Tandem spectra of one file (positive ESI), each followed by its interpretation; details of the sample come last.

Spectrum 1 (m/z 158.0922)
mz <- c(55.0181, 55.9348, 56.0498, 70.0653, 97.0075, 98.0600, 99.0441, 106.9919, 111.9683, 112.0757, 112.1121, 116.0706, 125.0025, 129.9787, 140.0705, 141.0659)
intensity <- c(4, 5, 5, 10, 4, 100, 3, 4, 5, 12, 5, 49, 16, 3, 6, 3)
The ion is C6H12N3O2+. Observed at 5.4 min.
Peak assignments: 116.0706: C5H10NO2+ (loss of CH2N2) | 98.0600: C5H8NO+ (loss of CH4N2O) | 70.0653: C4H8N+ (loss of C2H4N2O2) | 56.0498: C3H6N+ (loss of C3H6N2O2) | 55.0181: C3H3O+ (loss of C3H9N3O)

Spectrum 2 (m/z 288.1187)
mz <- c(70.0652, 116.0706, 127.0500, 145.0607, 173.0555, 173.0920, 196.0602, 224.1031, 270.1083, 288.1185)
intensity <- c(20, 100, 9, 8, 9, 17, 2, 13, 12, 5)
Likely formula C11H17N3O6 ([M+H]+, ion C11H18N3O6+). Observed at 5.4 min.
Candidates for C11H17N3O6 [M+H]+, with the chance of each: Asp-Gly-Pro, NC(CC(=O)O)C(=O)NCC(=O)N1CCCC1C(=O)O, p=27% | NC(CC(=O)NCC(=O)N1CCCC1C(=O)O)C(=O)O (in silico), p=9% | something else, p=64%
Peak assignments: 288.1185: C11H18N3O6+ (precursor) | 270.1083: C11H16N3O5+ (loss of H2O) | 224.1031: C10H14N3O3+ (loss of CH2O2 + H2O) | 173.0920: C7H13N2O3+ (loss of C4H5NO3) | 173.0555: C6H9N2O4+ (loss of C5H9NO2) | 145.0607: C5H9N2O3+ (loss of C6H9NO3) | 127.0500: C5H7N2O2+ (loss of C6H11NO4) | 116.0706: C5H10NO2+ (loss of C6H8N2O4) | 70.0652: C4H8N+

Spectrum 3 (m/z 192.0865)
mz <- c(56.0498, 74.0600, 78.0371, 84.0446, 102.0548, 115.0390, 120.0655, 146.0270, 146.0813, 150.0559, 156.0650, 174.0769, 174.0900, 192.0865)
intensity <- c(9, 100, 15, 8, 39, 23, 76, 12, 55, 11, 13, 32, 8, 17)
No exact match. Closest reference: 2 -(Butylamido)-4-hydroxybutanoic acid, CCCC(=O)NC(CCO)C(=O)O ([M+H]+ 190.1074), shifted by +1.9793 (+O -CH2). Ion C7H14NO5+, neutral C7H13NO5. The scaffold is a hypothesis. Observed at 5.5 min.
Peak assignments: 192.0865: C7H14NO5+ (precursor) | 174.0769: C7H12NO4+ (loss of H2O) | 156.0650: C7H10NO3+ (loss of 2 H2O) | 146.0813: C6H12NO3+ (loss of CH2O2) | 120.0655: C4H10NO3+ (loss of C3H4O2) | 102.0548: C4H8NO2+ (loss of C3H6O3) | 84.0446: C4H6NO+ (loss of C3H8O4) | 74.0600: C3H8NO+ (loss of C4H6O4) | 56.0498: C3H6N+ (loss of C4H8O5)

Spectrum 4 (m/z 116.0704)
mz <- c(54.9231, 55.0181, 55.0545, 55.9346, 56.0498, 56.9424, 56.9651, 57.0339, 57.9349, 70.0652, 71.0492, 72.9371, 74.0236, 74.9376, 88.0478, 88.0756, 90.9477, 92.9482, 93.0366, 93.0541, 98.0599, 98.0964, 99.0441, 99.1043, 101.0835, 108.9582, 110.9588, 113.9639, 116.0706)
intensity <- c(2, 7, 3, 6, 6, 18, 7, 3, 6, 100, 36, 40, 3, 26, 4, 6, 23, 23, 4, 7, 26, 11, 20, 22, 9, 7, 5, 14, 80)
The ion is C5H10NO2+. Class: Carboxylic acids and derivatives. Observed at 5.4 min.
Candidates for C5H9NO2 [M+H]+, with the chance of each: Proline, O=C(O)C1CCCN1, p=39% | something else, p=61%
Peak assignments: 116.0706: C5H10NO2+ (precursor) | 99.0441: C5H7O2+ (loss of NH3) | 98.0599: C5H8NO+ (loss of H2O) | 88.0756: C4H10NO+ (loss of CO) | 71.0492: C4H7O+ (loss of CH3NO) | 70.0652: C4H8N+ (loss of CH2O2) | 56.0498: C3H6N+ (loss of C2H4O2) | 55.0181: C3H3O+ (loss of C2H7NO)

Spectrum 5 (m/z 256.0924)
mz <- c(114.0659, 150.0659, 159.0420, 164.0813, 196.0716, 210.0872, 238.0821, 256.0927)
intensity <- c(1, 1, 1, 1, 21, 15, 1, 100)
Likely formula C10H13N3O5 ([M+H]+, ion C10H14N3O5+). Observed at 5.5 min.
Peak assignments: 256.0927: C10H14N3O5+ (precursor) | 210.0872: C9H12N3O3+ (loss of CH2O2) | 196.0716: C8H10N3O3+ (loss of C2H4O2) | 114.0659: C4H8N3O+ (loss of C6H6O4)

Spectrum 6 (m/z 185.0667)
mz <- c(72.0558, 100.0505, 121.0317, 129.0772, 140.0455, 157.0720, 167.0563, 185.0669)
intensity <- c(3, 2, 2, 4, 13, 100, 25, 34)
The ion is C6H9N4O3+. Class: Diazines. Possibly formed in the source. Observed at 5.5 min.
Peak assignments: 185.0669: C6H9N4O3+ (precursor) | 167.0563: C6H7N4O2+ (loss of H2O) | 157.0720: C5H9N4O2+ (loss of CO) | 140.0455: C5H6N3O2+ (loss of CH3NO) | 129.0772: C4H9N4O+ (loss of C2O2)

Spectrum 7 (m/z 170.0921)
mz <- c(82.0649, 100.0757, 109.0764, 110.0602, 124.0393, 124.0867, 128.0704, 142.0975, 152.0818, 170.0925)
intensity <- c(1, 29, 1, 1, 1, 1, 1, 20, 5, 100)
Likely formula C7H11N3O2 ([M+H]+, ion C7H12N3O2+). Observed at 5.5 min.
Peak assignments: 170.0925: C7H12N3O2+ (precursor) | 152.0818: C7H10N3O+ (loss of H2O) | 142.0975: C6H12N3O+ (loss of CO) | 100.0757: C5H10NO+ (loss of C2H2N2O)

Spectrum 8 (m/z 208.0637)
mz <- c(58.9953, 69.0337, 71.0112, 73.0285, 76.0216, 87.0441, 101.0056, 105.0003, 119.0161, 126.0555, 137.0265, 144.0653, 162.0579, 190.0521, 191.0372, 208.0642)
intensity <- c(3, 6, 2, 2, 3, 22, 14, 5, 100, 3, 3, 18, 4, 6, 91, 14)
Level 3: related to the [M+H]+ ion of Fudosteine, NC(CSCCCO)C(=O)O, with +CO (+27.9949 Da). Ion C7H14NO4S+, neutral C7H13NO4S. Treat the relationship as a lead only. Observed at 5.4 min.
Peak assignments: 208.0642: C7H14NO4S+ (precursor) | 191.0372: C7H11O4S+ (loss of NH3) | 119.0161: C4H7O2S+ (loss of C3H7NO2) | 105.0003: C3H5O2S+ (loss of C4H9NO2) | 101.0056: C4H5OS+ (loss of C3H9NO3) | 87.0441: C4H7O2+ (loss of C3H7NO2S) | 73.0285: C3H5O2+ (loss of C4H9NO2S) | 69.0337: C4H5O+ (loss of C3H9NO3S) | 58.9953: C2H3S+ (loss of C5H11NO4)

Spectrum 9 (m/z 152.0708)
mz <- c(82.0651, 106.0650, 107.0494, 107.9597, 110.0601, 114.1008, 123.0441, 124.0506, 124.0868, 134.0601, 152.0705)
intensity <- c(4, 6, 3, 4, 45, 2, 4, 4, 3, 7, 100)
The ion is C8H10NO2+. Observed at 5.5 min.
Peak assignments: 152.0705: C8H10NO2+ (precursor) | 134.0601: C8H8NO+ (loss of H2O) | 123.0441: C7H7O2+ (loss of CH3N) | 110.0601: C6H8NO+ (loss of C2H2O) | 107.0494: C7H7O+ (loss of CH3NO) | 106.0650: C7H8N+ (loss of CH2O2) | 82.0651: C5H8N+ (loss of C3H2O2)

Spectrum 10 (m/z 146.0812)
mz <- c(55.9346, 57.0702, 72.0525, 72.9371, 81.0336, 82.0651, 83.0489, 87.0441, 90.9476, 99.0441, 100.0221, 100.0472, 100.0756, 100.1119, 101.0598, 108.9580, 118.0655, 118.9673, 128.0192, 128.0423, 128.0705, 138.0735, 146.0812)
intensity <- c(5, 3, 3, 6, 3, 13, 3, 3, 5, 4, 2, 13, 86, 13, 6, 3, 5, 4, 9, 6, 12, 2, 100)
Likely formula C6H11NO3 ([M+H]+, ion C6H12NO3+). Class: Carboxylic acids and derivatives. Observed at 5.4 min.
Candidates for C6H11NO3 [M+H]+, with the chance of each: O=C(O)C1CCC(O)CN1, p=7% | O=C(O)C1CC(O)CCN1, p=5% | something else, p=88%
Peak assignments: 146.0812: C6H12NO3+ (precursor) | 128.0705: C6H10NO2+ (loss of H2O) | 101.0598: C5H9O2+ (loss of CH3NO) | 100.0756: C5H10NO+ (loss of CH2O2) | 99.0441: C5H7O2+ (loss of CH5NO) | 82.0651: C5H8N+ (loss of CH2O2 + H2O)

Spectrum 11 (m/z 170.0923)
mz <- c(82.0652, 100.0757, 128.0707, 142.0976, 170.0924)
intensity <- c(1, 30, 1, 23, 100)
Likely formula C7H11N3O2 ([M+H]+, ion C7H12N3O2+). Observed at 5.4 min.
Peak assignments: 170.0924: C7H12N3O2+ (precursor) | 142.0976: C6H12N3O+ (loss of CO) | 100.0757: C5H10NO+ (loss of C2H2N2O)

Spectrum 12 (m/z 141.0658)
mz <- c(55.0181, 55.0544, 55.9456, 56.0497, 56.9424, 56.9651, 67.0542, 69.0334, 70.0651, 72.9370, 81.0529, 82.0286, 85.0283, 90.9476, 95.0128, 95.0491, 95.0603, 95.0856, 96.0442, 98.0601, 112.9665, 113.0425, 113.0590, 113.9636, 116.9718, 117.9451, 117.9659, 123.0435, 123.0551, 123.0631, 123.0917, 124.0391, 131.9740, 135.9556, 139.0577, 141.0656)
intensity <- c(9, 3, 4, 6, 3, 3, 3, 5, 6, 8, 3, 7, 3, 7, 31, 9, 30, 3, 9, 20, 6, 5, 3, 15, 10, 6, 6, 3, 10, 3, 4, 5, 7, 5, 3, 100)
Likely formula C6H8N2O2 ([M+H]+, ion C6H9N2O2+). Observed at 5.4 min.
Peak assignments: 141.0656: C6H9N2O2+ (precursor) | 124.0391: C6H6NO2+ (loss of NH3) | 123.0551: C6H7N2O+ (loss of H2O) | 98.0601: C5H8NO+ (loss of HNCO) | 96.0442: C5H6NO+ (loss of CH3NO) | 95.0603: C5H7N2+ (loss of CH2O2) | 95.0128: C5H3O2+ (loss of CH6N2) | 85.0283: C4H5O2+ (loss of C2H4N2) | 82.0286: C4H4NO+ (loss of C2H5NO) | 70.0651: C4H8N+ (loss of C2HNO2) | 69.0334: C4H5O+ (loss of C2H4N2O) | 67.0542: C5H7+ (loss of CH2N2O2) | 56.0497: C3H6N+ (loss of C3H3NO2) | 55.0544: C4H7+ (loss of C2H2N2O2) | 55.0181: C3H3O+ (loss of C3H6N2O)

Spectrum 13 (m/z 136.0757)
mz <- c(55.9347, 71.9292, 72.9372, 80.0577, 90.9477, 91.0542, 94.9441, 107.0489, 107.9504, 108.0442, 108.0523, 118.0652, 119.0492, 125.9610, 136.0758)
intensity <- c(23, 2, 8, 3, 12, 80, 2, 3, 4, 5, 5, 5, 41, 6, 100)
The ion is C8H10NO+. Observed at 5.4 min.
Peak assignments: 136.0758: C8H10NO+ (precursor) | 119.0492: C8H7O+ (loss of NH3) | 118.0652: C8H8N+ (loss of H2O) | 108.0442: C6H6NO+ (loss of C2H4) | 91.0542: C7H7+ (loss of CH3NO)

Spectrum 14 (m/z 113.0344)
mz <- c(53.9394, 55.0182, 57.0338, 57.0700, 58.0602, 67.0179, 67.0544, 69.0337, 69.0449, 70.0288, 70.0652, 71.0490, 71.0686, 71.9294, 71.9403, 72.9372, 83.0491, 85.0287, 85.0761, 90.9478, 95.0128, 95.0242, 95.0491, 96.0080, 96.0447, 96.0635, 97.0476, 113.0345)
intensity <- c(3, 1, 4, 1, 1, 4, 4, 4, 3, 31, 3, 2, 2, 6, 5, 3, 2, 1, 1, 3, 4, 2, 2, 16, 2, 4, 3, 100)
Likely formula C4H4N2O2 ([M+H]+, ion C4H5N2O2+). Observed at 5.4 min.
Candidates for C4H4N2O2 [M+H]+, with the chance of each: Uracil, O=c1cc[nH]c(=O)[nH]1, p=48% | something else, p=52%
Peak assignments: 113.0345: C4H5N2O2+ (precursor) | 96.0080: C4H2NO2+ (loss of NH3) | 95.0242: C4H3N2O+ (loss of H2O) | 70.0288: C3H4NO+ (loss of HNCO) | 69.0449: C3H5N2+ (loss of CO2) | 57.0338: C3H5O+ (loss of CN2O) | 55.0182: C3H3O+ (loss of CH2N2O)

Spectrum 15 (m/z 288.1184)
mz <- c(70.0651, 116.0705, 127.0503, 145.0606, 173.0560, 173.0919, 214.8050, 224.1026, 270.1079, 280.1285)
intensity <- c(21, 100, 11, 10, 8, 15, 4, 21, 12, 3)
Likely formula C11H17N3O6 ([M+H]+, ion C11H18N3O6+). Observed at 5.5 min.
Candidates for C11H17N3O6 [M+H]+, with the chance of each: Asp-Gly-Pro, NC(CC(=O)O)C(=O)NCC(=O)N1CCCC1C(=O)O, p=27% | NC(CC(=O)NCC(=O)N1CCCC1C(=O)O)C(=O)O (in silico), p=9% | something else, p=64%
Peak assignments: 270.1079: C11H16N3O5+ (loss of H2O) | 224.1026: C10H14N3O3+ (loss of CH2O2 + H2O) | 173.0919: C7H13N2O3+ (loss of C4H5NO3) | 173.0560: C6H9N2O4+ (loss of C5H9NO2) | 145.0606: C5H9N2O3+ (loss of C6H9NO3) | 127.0503: C5H7N2O2+ (loss of C6H11NO4) | 116.0705: C5H10NO2+ (loss of C6H8N2O4) | 70.0651: C4H8N+

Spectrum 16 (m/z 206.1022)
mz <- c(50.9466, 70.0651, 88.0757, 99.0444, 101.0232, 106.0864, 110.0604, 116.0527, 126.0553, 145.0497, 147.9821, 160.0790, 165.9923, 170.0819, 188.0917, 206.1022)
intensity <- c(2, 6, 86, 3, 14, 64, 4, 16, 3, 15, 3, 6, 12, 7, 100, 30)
Likely formula C8H15NO5 ([M+H]+, ion C8H16NO5+). Observed at 5.4 min.
Candidates for C8H15NO5 [M+H]+, with the chance of each: 4-[bis(2-hydroxyethyl)amino]-4-oxobutanoic acid, O=C(O)CCC(=O)N(CCO)CCO, p=31% | O=C(O)CCC(=O)OCCNCCO (in silico), p=6% | something else, p=63%
Peak assignments: 206.1022: C8H16NO5+ (precursor) | 188.0917: C8H14NO4+ (loss of H2O) | 170.0819: C8H12NO3+ (loss of 2 H2O) | 145.0497: C6H9O4+ (loss of C2H7NO) | 110.0604: C6H8NO+ (loss of C2H8O4) | 106.0864: C4H12NO2+ (loss of C4H4O3) | 101.0232: C4H5O3+ (loss of C4H11NO2) | 88.0757: C4H10NO+ (loss of C4H6O4) | 70.0651: C4H8N+ (loss of C4H8O5)

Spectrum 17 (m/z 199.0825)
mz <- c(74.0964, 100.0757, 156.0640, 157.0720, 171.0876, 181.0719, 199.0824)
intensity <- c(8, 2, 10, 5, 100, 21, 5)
Likely formula C7H10N4O3 ([M+H]+, ion C7H11N4O3+). Class: Diazines. Observed at 5.4 min.
Candidates for C7H10N4O3 [M+H]+, with the chance of each: 6-Amino-5-(N-methylformylamino)-1-methyluracil, CN(C=O)c1c(N)n(C)c(=O)[nH]c1=O, p=10% | CN(C=O)c1c(N)[nH]c(=O)n(C)c1=O, p=6% | 6-Amino-5-formamido-1,3-dimethyluracil, Cn1c(N)c(NC=O)c(=O)n(C)c1=O, p=3% | something else, p=81%
Peak assignments: 199.0824: C7H11N4O3+ (precursor) | 181.0719: C7H9N4O2+ (loss of H2O) | 171.0876: C6H11N4O2+ (loss of CO) | 157.0720: C5H9N4O2+ (loss of C2H2O) | 156.0640: C5H8N4O2+•

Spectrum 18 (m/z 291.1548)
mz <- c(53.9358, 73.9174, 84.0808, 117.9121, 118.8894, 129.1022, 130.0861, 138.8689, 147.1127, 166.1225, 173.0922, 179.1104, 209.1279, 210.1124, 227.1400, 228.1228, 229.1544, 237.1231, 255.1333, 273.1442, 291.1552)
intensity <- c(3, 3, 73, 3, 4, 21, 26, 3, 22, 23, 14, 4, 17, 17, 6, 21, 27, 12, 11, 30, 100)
Likely formula C12H22N2O6 ([M+H]+, ion C12H23N2O6+). Class: Carboxylic acids and derivatives. Observed at 5.5 min.
Candidates for C12H22N2O6 [M+H]+, with the chance of each: CC(O)(CC(=O)O)CC(=O)NCCCCC(N)C(=O)O (in silico), p=16% | CC(O)(CC(=O)O)CC(=O)NC(CCCCN)C(=O)O, p=10% | something else, p=74%
Peak assignments: 291.1552: C12H23N2O6+ (precursor) | 273.1442: C12H21N2O5+ (loss of H2O) | 255.1333: C12H19N2O4+ (loss of 2 H2O) | 237.1231: C12H17N2O3+ (loss of 3 H2O) | 229.1544: C11H21N2O3+ (loss of CH2O3) | 228.1228: C11H18NO4+ (loss of CH5NO2) | 210.1124: C11H16NO3+ (loss of CH7NO3) | 209.1279: C11H17N2O2+ (loss of CH6O4) | 173.0922: C7H13N2O3+ (loss of C5H10O3) | 166.1225: C10H16NO+ (loss of C2H7NO5) | 147.1127: C6H15N2O2+ (loss of C6H8O4) | 130.0861: C6H12NO2+ (loss of C6H11NO4) | 129.1022: C6H13N2O+ (loss of C6H10O5) | 84.0808: C5H10N+

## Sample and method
Source: Homo sapiens
Run details: material: urine; method: LC-MS/MS positive, data-dependent MS2 setting IE1; treatment: smokers
Project: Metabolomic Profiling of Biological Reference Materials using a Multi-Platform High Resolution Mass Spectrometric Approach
Keywords: Metabolomics, Biofluid
Repository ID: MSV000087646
